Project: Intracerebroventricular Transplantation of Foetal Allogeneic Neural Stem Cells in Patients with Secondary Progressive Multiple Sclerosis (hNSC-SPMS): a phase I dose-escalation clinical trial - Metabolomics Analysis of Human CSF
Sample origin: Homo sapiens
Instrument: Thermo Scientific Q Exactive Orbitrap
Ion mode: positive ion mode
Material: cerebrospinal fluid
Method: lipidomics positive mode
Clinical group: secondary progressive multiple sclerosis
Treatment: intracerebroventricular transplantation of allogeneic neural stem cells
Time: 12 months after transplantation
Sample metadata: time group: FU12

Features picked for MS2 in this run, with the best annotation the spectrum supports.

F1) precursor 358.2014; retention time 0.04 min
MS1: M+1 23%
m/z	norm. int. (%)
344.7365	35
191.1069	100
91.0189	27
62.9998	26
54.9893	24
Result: Composition C21H28NO4+; not identified further.
Fragment ions: 191.1069: C12H15O2+

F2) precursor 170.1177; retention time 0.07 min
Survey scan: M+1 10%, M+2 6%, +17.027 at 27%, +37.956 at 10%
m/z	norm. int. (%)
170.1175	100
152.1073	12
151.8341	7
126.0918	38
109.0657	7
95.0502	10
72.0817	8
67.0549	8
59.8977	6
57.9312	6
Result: Composition C9H16NO2+; not identified further.
Fragment ions: 67.0549: C5H7+; 72.0817: C4H10N+; 95.0502: C6H7O+; 109.0657: C7H9O+; 126.0918: C7H12NO+; 152.1073: C9H14NO+; 170.1175: C9H16NO2+ precursor

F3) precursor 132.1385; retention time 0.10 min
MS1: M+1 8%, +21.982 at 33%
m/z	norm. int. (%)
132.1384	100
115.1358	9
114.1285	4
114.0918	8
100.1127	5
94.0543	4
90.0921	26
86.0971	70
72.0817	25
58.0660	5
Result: Composition C7H18NO+; not identified further. Class: Organonitrogen compounds.
Fragment ions: 58.0660: C3H8N+; 72.0817: C4H10N+; 86.0971: C5H12N+; 90.0921: C4H12NO+; 100.1127: C6H14N+; 114.1285: C7H16N+; 132.1384: C7H18NO+ precursor
